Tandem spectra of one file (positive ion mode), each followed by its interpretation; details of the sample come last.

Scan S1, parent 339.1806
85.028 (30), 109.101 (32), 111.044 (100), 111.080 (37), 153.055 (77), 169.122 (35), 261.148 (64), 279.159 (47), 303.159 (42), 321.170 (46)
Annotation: Ion formula C18H27O6+; adduct and structure open. (p = 1.00). Observed at 514 s.
Peaks: 85.028 C4H5O2+; 109.101 C8H13+; 111.044 C6H7O2+; 111.080 C7H11O+; 153.055 C8H9O3+; 169.122 C10H17O2+; 261.148 C16H21O3+; 279.159 C16H23O4+; 303.159 C18H23O4+; 321.170 C18H25O5+

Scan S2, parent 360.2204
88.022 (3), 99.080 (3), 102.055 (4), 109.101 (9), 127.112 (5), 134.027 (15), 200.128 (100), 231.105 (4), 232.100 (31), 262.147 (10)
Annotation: Tentative composition C18H34NO4S+. (p = 0.67). Observed at 517 s.
Peaks: 102.055 C4H8NO2+; 109.101 C8H13+; 127.112 C8H15O+; 134.027 C4H8NO2S+; 200.128 C10H18NO3+; 231.105 C11H19O3S+; 232.100 C10H18NO3S+; 262.147 C12H24NO3S+

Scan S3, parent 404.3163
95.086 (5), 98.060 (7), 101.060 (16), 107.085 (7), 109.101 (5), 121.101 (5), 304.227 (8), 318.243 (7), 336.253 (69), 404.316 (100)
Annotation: Ion formula C25H42NO3+; adduct and structure open. (p = 0.97). Observed at 519 s.
Peaks: 95.086 C7H11+; 98.060 C5H8NO+; 101.060 C5H9O2+; 107.085 C8H11+; 109.101 C8H13+; 121.101 C9H13+; 304.227 C19H30NO2+; 318.243 C20H32NO2+; 336.253 C20H34NO3+; 404.316 C25H42NO3+ (precursor)

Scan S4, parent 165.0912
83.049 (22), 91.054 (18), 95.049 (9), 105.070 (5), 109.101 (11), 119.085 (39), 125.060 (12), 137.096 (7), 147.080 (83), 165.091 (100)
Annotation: Ion formula C10H13O2+; adduct and structure open. (p = 1.00). Observed at 522 s.
Peaks: 83.049 C5H7O+; 91.054 C7H7+; 95.049 C6H7O+; 105.070 C8H9+; 109.101 C8H13+; 119.085 C9H11+; 125.060 C7H9O2+; 137.096 C9H13O+; 147.080 C10H11O+; 165.091 C10H13O2+ (precursor)

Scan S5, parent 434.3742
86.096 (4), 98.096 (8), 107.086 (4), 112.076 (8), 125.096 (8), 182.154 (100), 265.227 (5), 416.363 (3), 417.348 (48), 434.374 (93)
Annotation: Ion C26H48N3O2+, likely [M+H]+ of C26H47N3O2; structure open. (p = 0.86). Observed at 530 s.
Peaks: 86.096 C5H12N+; 98.096 C6H12N+; 112.076 C6H10NO+; 125.096 C8H13O+; 182.154 C11H20NO+; 265.227 C16H29N2O+; 417.348 C26H45N2O2+; 434.374 C26H48N3O2+ (precursor)

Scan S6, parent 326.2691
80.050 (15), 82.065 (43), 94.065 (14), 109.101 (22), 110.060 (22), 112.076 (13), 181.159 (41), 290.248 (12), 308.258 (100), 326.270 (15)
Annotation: Ion formula C19H36NO3+; adduct and structure open. (p = 0.99). Observed at 534 s.
Peaks: 80.050 C5H6N+; 82.065 C5H8N+; 94.065 C6H8N+; 109.101 C8H13+; 110.060 C6H8NO+; 112.076 C6H10NO+; 181.159 C12H21O+; 290.248 C19H32NO+; 308.258 C19H34NO2+; 326.270 C19H36NO3+ (precursor)

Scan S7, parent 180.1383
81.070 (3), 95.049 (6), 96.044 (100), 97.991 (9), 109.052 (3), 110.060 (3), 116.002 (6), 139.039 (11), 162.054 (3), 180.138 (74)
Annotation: Ion formula C11H18NO+; adduct and structure open. (p = 1.00). Observed at 536 s.
Peaks: 95.049 C6H7O+; 96.044 C5H6NO+; 180.138 C11H18NO+ (precursor)

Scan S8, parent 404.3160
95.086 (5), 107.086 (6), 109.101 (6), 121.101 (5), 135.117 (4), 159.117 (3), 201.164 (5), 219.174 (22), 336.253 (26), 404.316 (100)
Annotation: Ion formula C25H42NO3+; adduct and structure open. (p = 0.99). Observed at 542 s.
Peaks: 95.086 C7H11+; 107.086 C8H11+; 109.101 C8H13+; 121.101 C9H13+; 135.117 C10H15+; 159.117 C12H15+; 201.164 C15H21+; 219.174 C15H23O+; 336.253 C20H34NO3+; 404.316 C25H42NO3+ (precursor)

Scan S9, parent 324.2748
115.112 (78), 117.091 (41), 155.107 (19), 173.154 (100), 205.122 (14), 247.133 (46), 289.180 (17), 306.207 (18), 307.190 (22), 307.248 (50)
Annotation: Ion C16H38NO5+, likely [M+NH4]+ of C16H34O5; structure open. (p = 0.96). Observed at 547 s.
Ranked candidates for C16H34O5 [M+NH4]+: CCCCOCC(C)OCC(C)OCC(C)OCC(C)O: 0.09; 3-[3-[3-(3-butoxypropoxy)propoxy]propoxy]propan-1-ol, CCCCOCCCOCCCOCCCOCCCO: 0.08; something else: 0.83
Peaks: 115.112 C7H15O+; 117.091 C6H13O2+; 155.107 C9H15O2+; 173.154 C10H21O2+; 307.248 C16H35O5+

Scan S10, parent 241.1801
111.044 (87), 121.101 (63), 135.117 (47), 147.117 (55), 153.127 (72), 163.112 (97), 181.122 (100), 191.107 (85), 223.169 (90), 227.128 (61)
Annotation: Ion formula C14H25O3+; adduct and structure open. (p = 0.98). Observed at 550 s.
Peaks: 111.044 C6H7O2+; 121.101 C9H13+; 135.117 C10H15+; 147.117 C11H15+; 153.127 C10H17O+; 163.112 C11H15O+; 181.122 C11H17O2+; 223.169 C14H23O2+

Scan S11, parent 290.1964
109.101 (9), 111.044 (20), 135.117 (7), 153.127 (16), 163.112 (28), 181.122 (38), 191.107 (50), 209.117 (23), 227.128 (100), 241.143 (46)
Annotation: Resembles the [M+NH4]+ spectrum of 4-Oxododecanedioic acid (O=C(O)CCCCCCCC(=O)CCC(=O)O, m/z 262.1649); the precursor differs by +C2H4. (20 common, 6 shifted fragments) Formula C14H24O5, [M+NH4]+. The scaffold is a hypothesis. Observed at 551 s.
Peaks: 109.101 C8H13+; 111.044 C6H7O2+; 135.117 C10H15+; 153.127 C10H17O+; 163.112 C11H15O+; 181.122 C11H17O2+; 191.107 C12H15O2+; 209.117 C12H17O3+; 227.128 C12H19O4+

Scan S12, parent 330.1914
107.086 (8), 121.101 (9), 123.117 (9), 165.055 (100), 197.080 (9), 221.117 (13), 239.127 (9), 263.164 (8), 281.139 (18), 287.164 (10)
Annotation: Ion C16H28NO6+, likely [M+NH4]+ of C16H24O6; structure open. (p = 0.98). Observed at 553 s.
Ranked candidates for C16H24O6 [M+NH4]+: Murranofuran A, CCC(C)(C(=O)OC)C(=O)C1=COC(OC)C1C(C)C(C)=O: 0.11; something else: 0.89
Peaks: 107.086 C8H11+; 121.101 C9H13+; 123.117 C9H15+; 165.055 C9H9O3+; 197.080 C10H13O4+; 221.117 C13H17O3+; 239.127 C13H19O4+; 281.139 C15H21O5+

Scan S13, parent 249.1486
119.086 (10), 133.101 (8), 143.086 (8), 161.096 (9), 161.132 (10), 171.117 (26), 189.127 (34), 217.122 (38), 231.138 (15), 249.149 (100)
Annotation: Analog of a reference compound (CC1C(=O)OC2C1CCC1(C)C(=O)C(=O)C(O)C(C)C21); mass difference -31.9898, -O2. (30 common, 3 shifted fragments) So [M+H]+ of C15H20O3. Probably two oxygens fewer; the site is not known. Treat the relationship as a lead only. Observed at 554 s.
Peaks: 119.086 C9H11+; 133.101 C10H13+; 143.086 C11H11+; 161.096 C11H13O+; 161.132 C12H17+; 171.117 C13H15+; 189.127 C13H17O+; 217.122 C14H17O2+; 231.138 C15H19O2+; 249.149 C15H21O3+ (precursor)

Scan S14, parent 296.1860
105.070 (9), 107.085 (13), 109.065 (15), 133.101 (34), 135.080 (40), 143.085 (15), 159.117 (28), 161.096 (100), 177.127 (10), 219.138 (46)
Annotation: Ion formula C16H26NO4+; adduct and structure open. (p = 1.00). Observed at 554 s.
Peaks: 105.070 C8H9+; 107.085 C8H11+; 109.065 C7H9O+; 133.101 C10H13+; 135.080 C9H11O+; 143.085 C11H11+; 159.117 C12H15+; 161.096 C11H13O+; 177.127 C12H17O+; 219.138 C14H19O2+

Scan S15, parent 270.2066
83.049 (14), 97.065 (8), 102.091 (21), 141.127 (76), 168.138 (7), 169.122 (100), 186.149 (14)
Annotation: Ion formula C15H28NO3+; adduct and structure open. (p = 0.99). Observed at 556 s.
Peaks: 83.049 C5H7O+; 97.065 C6H9O+; 141.127 C9H17O+; 168.138 C10H18NO+; 169.122 C10H17O2+; 186.149 C10H20NO2+

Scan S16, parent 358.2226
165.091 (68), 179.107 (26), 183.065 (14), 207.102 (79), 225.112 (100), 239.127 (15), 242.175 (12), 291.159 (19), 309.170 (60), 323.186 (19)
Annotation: Ion formula C18H32NO6+; adduct and structure open. (p = 1.00). Observed at 561 s.
Peaks: 165.091 C10H13O2+; 179.107 C11H15O2+; 183.065 C9H11O4+; 225.112 C12H17O4+; 239.127 C13H19O4+; 242.175 C13H24NO3+; 291.159 C17H23O4+; 309.170 C17H25O5+; 323.186 C18H27O5+

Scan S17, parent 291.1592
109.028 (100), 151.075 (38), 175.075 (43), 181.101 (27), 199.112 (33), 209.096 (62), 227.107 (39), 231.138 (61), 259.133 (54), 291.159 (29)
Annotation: Ion formula C17H23O4+; adduct and structure open. (p = 0.99). Observed at 562 s.
Peaks: 109.028 C6H5O2+; 151.075 C9H11O2+; 175.075 C11H11O2+; 181.101 C14H13+; 199.112 C14H15O+; 209.096 C15H13O+; 227.107 C15H15O2+; 231.138 C15H19O2+; 259.133 C16H19O3+; 291.159 C17H23O4+ (precursor)

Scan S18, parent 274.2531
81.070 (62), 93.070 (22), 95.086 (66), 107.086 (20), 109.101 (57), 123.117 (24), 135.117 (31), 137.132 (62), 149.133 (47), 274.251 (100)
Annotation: Ion formula C19H32N+; adduct and structure open. (p = 1.00). Observed at 562 s.
Peaks: 81.070 C6H9+; 93.070 C7H9+; 95.086 C7H11+; 107.086 C8H11+; 109.101 C8H13+; 123.117 C9H15+; 135.117 C10H15+; 137.132 C10H17+; 149.133 C11H17+; 274.251 C19H32N+ (precursor)

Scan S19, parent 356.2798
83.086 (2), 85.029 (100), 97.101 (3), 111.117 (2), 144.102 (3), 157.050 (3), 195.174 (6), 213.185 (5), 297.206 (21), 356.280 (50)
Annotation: Level 3: CAR 13:1 | C20H37NO4 | [M+H]+. Observed at 563 s.
Peaks: 85.029 C4H5O2+; 195.174 C13H23O+; 213.185 C13H25O2+; 297.206 C17H29O4+; 356.280 C20H38NO4+ (precursor)

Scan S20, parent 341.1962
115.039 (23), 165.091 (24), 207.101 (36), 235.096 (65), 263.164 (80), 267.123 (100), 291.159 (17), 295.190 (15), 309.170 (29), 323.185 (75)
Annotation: Ion formula C18H29O6+; adduct and structure open. (p = 0.99). Observed at 564 s.
Peaks: 115.039 C5H7O3+; 165.091 C10H13O2+; 207.101 C12H15O3+; 263.164 C16H23O3+; 267.123 C14H19O5+; 291.159 C17H23O4+; 295.190 C17H27O4+; 309.170 C17H25O5+; 323.185 C18H27O5+

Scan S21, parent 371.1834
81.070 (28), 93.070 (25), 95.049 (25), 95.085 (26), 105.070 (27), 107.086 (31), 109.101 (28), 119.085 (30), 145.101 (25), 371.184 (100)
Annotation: Ion C20H28NaO5+, likely [M+Na]+ of C20H28O5; structure open. Likely class: Prenol lipids. (p = 0.95). Observed at 567 s.
Peaks: 81.070 C6H9+; 93.070 C7H9+; 95.049 C6H7O+; 95.085 C7H11+; 105.070 C8H9+; 107.086 C8H11+; 109.101 C8H13+; 119.085 C9H11+; 145.101 C11H13+; 371.184 C20H28NaO5+ (precursor)

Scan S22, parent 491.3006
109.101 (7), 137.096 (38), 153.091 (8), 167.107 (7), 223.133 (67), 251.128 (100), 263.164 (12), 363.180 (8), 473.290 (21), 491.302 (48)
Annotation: Ion formula C28H43O7+; adduct and structure open. Likely class: Pyrans. (p = 1.00). Observed at 570 s.
Peaks: 109.101 C8H13+; 137.096 C9H13O+; 153.091 C9H13O2+; 167.107 C10H15O2+; 223.133 C13H19O3+; 251.128 C14H19O4+; 263.164 C16H23O3+; 363.180 C20H27O6+; 473.290 C28H41O6+; 491.302 C28H43O7+ (precursor)

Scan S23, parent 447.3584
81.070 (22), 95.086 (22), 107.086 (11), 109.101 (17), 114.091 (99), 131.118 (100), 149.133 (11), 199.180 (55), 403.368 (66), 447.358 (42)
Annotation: Ion C27H47N2O3+, likely [M+H]+ of C27H46N2O3; structure open. Likely class: Prenol lipids. (p = 0.98). Observed at 571 s.
Peaks: 81.070 C6H9+; 95.086 C7H11+; 107.086 C8H11+; 109.101 C8H13+; 114.091 C6H12NO+; 131.118 C6H15N2O+; 149.133 C11H17+; 199.180 C11H23N2O+; 403.368 C26H47N2O+; 447.358 C27H47N2O3+ (precursor)

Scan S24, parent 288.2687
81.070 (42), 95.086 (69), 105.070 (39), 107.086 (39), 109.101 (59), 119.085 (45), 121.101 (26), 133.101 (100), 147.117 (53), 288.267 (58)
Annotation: Ion formula C20H34N+; adduct and structure open. (p = 0.98). Observed at 572 s.
Peaks: 81.070 C6H9+; 95.086 C7H11+; 105.070 C8H9+; 107.086 C8H11+; 109.101 C8H13+; 119.085 C9H11+; 121.101 C9H13+; 133.101 C10H13+; 147.117 C11H15+; 288.267 C20H34N+ (precursor)

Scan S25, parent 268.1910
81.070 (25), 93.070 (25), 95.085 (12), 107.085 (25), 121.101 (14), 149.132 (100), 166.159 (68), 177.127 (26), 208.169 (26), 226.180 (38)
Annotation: Ion formula C15H26NO3+; adduct and structure open. (p = 1.00). Observed at 575 s.
Peaks: 81.070 C6H9+; 93.070 C7H9+; 95.085 C7H11+; 107.085 C8H11+; 121.101 C9H13+; 149.132 C11H17+; 166.159 C11H20N+; 177.127 C12H17O+; 208.169 C13H22NO+; 226.180 C13H24NO2+

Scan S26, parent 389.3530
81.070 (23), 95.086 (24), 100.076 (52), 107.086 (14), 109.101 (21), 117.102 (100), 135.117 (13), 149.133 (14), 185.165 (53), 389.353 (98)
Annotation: Ion formula C25H45N2O+; adduct and structure open. Likely class: Prenol lipids. (p = 0.91). Observed at 576 s.
Peaks: 81.070 C6H9+; 95.086 C7H11+; 100.076 C5H10NO+; 107.086 C8H11+; 109.101 C8H13+; 117.102 C5H13N2O+; 135.117 C10H15+; 149.133 C11H17+; 185.165 C10H21N2O+; 389.353 C25H45N2O+ (precursor)

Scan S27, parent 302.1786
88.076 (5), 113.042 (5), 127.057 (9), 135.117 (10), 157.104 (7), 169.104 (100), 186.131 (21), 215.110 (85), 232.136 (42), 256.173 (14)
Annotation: Ion C15H28NO3S+, likely [M+H]+ of C15H27NO3S; structure open. Likely class: Carboxylic acids and derivatives. (p = 0.96). Observed at 579 s.
Peaks: 88.076 C4H10NO+; 113.042 C6H9S+; 127.057 C7H11S+; 135.117 C10H15+; 157.104 C9H17S+; 169.104 C10H17S+; 186.131 C10H20NS+; 215.110 C11H19O2S+; 232.136 C11H22NO2S+; 256.173 C14H26NOS+

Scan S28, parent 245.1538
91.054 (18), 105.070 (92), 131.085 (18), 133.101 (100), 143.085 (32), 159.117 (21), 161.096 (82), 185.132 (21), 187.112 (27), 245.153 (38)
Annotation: Ion formula C16H21O2+; adduct and structure open. (p = 1.00). Observed at 579 s.
Peaks: 91.054 C7H7+; 105.070 C8H9+; 131.085 C10H11+; 133.101 C10H13+; 143.085 C11H11+; 159.117 C12H15+; 161.096 C11H13O+; 185.132 C14H17+; 187.112 C13H15O+; 245.153 C16H21O2+ (precursor)

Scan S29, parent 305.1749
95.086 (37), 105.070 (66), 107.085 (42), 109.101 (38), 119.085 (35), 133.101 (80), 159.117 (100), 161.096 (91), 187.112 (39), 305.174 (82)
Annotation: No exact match. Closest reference: Eremofortin B, CC(C)=C1CC2(C)C(=CC1=O)C1OC1C(O)C2C ([M+H]+ 249.1485), shifted by +56.0262 (+C3H4O). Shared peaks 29, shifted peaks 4. Ion C18H25O4+, neutral C18H24O4. The link is tentative. Observed at 580 s.
Peaks: 95.086 C7H11+; 105.070 C8H9+; 107.085 C8H11+; 119.085 C9H11+; 133.101 C10H13+; 159.117 C12H15+; 161.096 C11H13O+; 187.112 C13H15O+; 305.174 C18H25O4+ (precursor)

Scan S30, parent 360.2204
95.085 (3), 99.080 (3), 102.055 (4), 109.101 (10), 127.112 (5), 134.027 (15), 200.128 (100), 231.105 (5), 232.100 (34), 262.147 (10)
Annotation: Tentative composition C18H34NO4S+. (p = 0.67). Observed at 581 s.
Peaks: 102.055 C4H8NO2+; 109.101 C8H13+; 127.112 C8H15O+; 134.027 C4H8NO2S+; 200.128 C10H18NO3+; 231.105 C11H19O3S+; 232.100 C10H18NO3S+; 262.147 C12H24NO3S+

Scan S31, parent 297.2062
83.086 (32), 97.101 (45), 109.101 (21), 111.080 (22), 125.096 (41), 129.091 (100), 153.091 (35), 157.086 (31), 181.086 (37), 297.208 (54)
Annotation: Not annotated. Observed at 581 s.

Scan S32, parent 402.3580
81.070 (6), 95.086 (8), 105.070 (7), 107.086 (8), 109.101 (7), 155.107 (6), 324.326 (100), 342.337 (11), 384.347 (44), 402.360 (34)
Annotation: Tentative composition C23H48NO4+. Another ion of the same compound would help confirm this. (p = 0.75). Observed at 582 s.
Peaks: 81.070 C6H9+; 95.086 C7H11+; 105.070 C8H9+; 107.086 C8H11+; 109.101 C8H13+; 155.107 C9H15O2+; 324.326 C21H42NO+; 342.337 C21H44NO2+; 384.347 C23H46NO3+; 402.360 C23H48NO4+ (precursor)

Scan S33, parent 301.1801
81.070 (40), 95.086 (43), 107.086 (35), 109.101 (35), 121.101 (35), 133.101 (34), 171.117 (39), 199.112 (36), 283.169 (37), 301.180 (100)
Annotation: Ion formula C19H25O3+; adduct and structure open. (p = 1.00). Observed at 583 s.
Peaks: 81.070 C6H9+; 95.086 C7H11+; 107.086 C8H11+; 109.101 C8H13+; 121.101 C9H13+; 133.101 C10H13+; 171.117 C13H15+; 199.112 C14H15O+; 283.169 C19H23O2+; 301.180 C19H25O3+ (precursor)

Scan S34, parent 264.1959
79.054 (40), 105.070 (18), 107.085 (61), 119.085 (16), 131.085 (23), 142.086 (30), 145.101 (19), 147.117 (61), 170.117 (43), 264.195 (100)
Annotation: Ion formula C16H26NO2+; adduct and structure open. (p = 1.00). Observed at 585 s.
Peaks: 79.054 C6H7+; 105.070 C8H9+; 107.085 C8H11+; 119.085 C9H11+; 131.085 C10H11+; 142.086 C7H12NO2+; 145.101 C11H13+; 147.117 C11H15+; 170.117 C9H16NO2+; 264.195 C16H26NO2+ (precursor)

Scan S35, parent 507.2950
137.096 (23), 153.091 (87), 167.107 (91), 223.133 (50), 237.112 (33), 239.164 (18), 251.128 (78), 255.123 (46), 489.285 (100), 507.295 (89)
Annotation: Ion formula C28H43O8+; adduct and structure open. Likely class: Pyrans. (p = 1.00). Observed at 585 s.
Peaks: 137.096 C9H13O+; 153.091 C9H13O2+; 167.107 C10H15O2+; 223.133 C13H19O3+; 237.112 C13H17O4+; 239.164 C14H23O3+; 251.128 C14H19O4+; 255.123 C13H19O5+; 489.285 C28H41O7+; 507.295 C28H43O8+ (precursor)

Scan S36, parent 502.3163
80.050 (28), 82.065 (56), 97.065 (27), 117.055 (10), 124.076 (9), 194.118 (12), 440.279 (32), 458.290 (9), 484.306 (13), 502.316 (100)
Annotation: Ion formula C29H44NO6+; adduct and structure open. (p = 0.98). Observed at 586 s.
Peaks: 80.050 C5H6N+; 82.065 C5H8N+; 97.065 C6H9O+; 117.055 C5H9O3+; 124.076 C7H10NO+; 194.118 C11H16NO2+; 440.279 C27H38NO4+; 458.290 C27H40NO5+; 484.306 C29H42NO5+; 502.316 C29H44NO6+ (precursor)

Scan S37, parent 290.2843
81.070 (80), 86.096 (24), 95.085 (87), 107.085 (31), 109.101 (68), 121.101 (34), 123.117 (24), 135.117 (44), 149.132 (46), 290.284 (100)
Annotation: Ion formula C20H36N+; adduct and structure open. (p = 1.00). Observed at 586 s.
Peaks: 81.070 C6H9+; 86.096 C5H12N+; 95.085 C7H11+; 107.085 C8H11+; 109.101 C8H13+; 121.101 C9H13+; 123.117 C9H15+; 135.117 C10H15+; 149.132 C11H17+; 290.284 C20H36N+ (precursor)

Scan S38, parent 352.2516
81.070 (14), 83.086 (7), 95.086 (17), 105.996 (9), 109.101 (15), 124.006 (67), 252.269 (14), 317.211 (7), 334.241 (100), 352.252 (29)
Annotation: Ion C17H38NO4S+, likely [M+H]+ of C17H37NO4S; structure open. Likely class: Organic sulfonic acids and derivatives. (p = 0.97). Observed at 588 s.
Ranked candidates for C17H37NO4S [M+H]+: Capnine, CC(C)CCCCCCCCCCCC(O)C(N)CS(=O)(=O)O: 0.30; CCCCCCCCCCCCCCC(O)C(N)CS(=O)(=O)O (in silico): 0.08; something else: 0.62
Peaks: 81.070 C6H9+; 83.086 C6H11+; 95.086 C7H11+; 105.996 C2H4NO2S+; 109.101 C8H13+; 124.006 C2H6NO3S+; 252.269 C17H34N+; 334.241 C17H36NO3S+; 352.252 C17H38NO4S+ (precursor)

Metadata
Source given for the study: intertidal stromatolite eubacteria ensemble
Instrument: Q Exactive
Material: pool water (dissolved organic matter)
Method: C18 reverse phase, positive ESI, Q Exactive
Site: S9
Setting: marine water
Data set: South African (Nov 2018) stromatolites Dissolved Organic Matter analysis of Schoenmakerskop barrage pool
